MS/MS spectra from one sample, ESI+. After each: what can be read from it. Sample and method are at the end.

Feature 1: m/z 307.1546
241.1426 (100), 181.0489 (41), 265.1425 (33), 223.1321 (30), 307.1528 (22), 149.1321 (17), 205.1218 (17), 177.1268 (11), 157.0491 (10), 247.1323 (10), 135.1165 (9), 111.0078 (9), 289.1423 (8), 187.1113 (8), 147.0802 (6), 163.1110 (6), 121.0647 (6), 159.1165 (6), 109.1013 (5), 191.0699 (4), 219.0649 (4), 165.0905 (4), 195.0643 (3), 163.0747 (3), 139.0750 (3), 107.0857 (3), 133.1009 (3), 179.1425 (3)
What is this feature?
Ion formula C17H23O5+; adduct and structure open. Estimated probability 1.00. Observed at 2305 s.
Fragment ions: m/z 109.1013 C8H13+; m/z 111.0078 C5H3O3+; m/z 121.0647 C8H9O+; m/z 135.1165 C10H15+; m/z 147.0802 C10H11O+; m/z 149.1321 C11H17+; m/z 157.0491 C7H9O4+; m/z 159.1165 C12H15+; m/z 163.1110 C11H15O+; m/z 177.1268 C12H17O+; m/z 181.0489 C9H9O4+; m/z 187.1113 C13H15O+; m/z 205.1218 C13H17O2+; m/z 223.1321 C13H19O3+ loss of C4H4O2; m/z 241.1426 C13H21O4+ loss of C4H2O; m/z 247.1323 C15H19O3+ loss of C2H4O2; m/z 265.1425 C15H21O4+ loss of C2H2O; m/z 289.1423 C17H21O4+ loss of H2O; m/z 307.1528 C17H23O5+ (precursor)

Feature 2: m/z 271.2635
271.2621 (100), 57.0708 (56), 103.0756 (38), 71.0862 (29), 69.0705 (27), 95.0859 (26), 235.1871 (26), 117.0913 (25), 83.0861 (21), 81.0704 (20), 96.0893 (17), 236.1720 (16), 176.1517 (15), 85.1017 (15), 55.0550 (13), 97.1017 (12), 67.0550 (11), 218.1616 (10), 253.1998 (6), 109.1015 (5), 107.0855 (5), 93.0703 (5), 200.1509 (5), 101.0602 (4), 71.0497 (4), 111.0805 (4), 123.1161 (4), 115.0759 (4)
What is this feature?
C17H35O2+; most likely C17H34O2 as [M+H]+. No structure assigned. Estimated probability 0.95. Observed at 2305 s.
Chance of each structure for C17H34O2 [M+H]+: Methyl hexadecanoate, CCCCCCCCCCCCCCCC(=O)OC, p=37%; other, p=63%
Fragment ions: m/z 55.0550 C4H7+; m/z 57.0708 C4H9+; m/z 67.0550 C5H7+; m/z 69.0705 C5H9+; m/z 71.0497 C4H7O+; m/z 71.0862 C5H11+; m/z 81.0704 C6H9+; m/z 83.0861 C6H11+; m/z 85.1017 C6H13+; m/z 93.0703 C7H9+; m/z 95.0859 C7H11+; m/z 97.1017 C7H13+; m/z 101.0602 C5H9O2+; m/z 103.0756 C5H11O2+; m/z 107.0855 C8H11+; m/z 109.1015 C8H13+; m/z 111.0805 C7H11O+; m/z 115.0759 C6H11O2+; m/z 117.0913 C6H13O2+; m/z 123.1161 C9H15+; m/z 271.2621 C17H35O2+ (precursor)

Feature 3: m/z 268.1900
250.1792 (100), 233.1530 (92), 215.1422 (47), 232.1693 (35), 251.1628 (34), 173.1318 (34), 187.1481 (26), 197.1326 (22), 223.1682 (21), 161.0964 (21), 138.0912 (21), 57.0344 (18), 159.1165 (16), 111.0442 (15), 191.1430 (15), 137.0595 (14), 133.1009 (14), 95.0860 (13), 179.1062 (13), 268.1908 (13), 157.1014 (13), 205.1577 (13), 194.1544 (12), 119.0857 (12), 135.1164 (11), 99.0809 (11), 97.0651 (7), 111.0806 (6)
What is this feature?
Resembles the [M+H]+ spectrum of Cycloheximide (CC1CC(C)C(=O)C(C(O)CC2CC(=O)N=C(O)C2)C1, m/z 282.1700); the precursor differs by +H2 -O. Likely C15H25NO3, observed as [M+H]+. The formula is firmer than the structure. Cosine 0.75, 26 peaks. Observed at 2306 s.
Fragment ions: m/z 95.0860 C7H11+; m/z 119.0857 C9H11+; m/z 157.1014 C12H13+; m/z 159.1165 C12H15+; m/z 173.1318 C13H17+ loss of C2H9NO3; m/z 187.1481 C14H19+ loss of CH7NO3; m/z 191.1430 C13H19O+ loss of C2H7NO2; m/z 197.1326 C15H17+ loss of H9NO3; m/z 205.1577 C14H21O+ loss of CH5NO2; m/z 215.1422 C15H19O+ loss of 2 H2O + NH3; m/z 223.1682 C14H23O2+ loss of CH3NO; m/z 232.1693 C15H22NO+ loss of 2 H2O; m/z 233.1530 C15H21O2+ loss of H2O + NH3; m/z 250.1792 C15H24NO2+ loss of H2O; m/z 251.1628 C15H23O3+ loss of NH3; m/z 268.1908 C15H26NO3+ (precursor)

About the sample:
Species: Streptomyces coelicolor
Instrument: Diones UltiMate 3000
Study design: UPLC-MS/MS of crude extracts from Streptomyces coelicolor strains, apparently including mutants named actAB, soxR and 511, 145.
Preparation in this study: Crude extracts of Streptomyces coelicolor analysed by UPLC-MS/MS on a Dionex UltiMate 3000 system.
Study: Streptomyces data August 2019
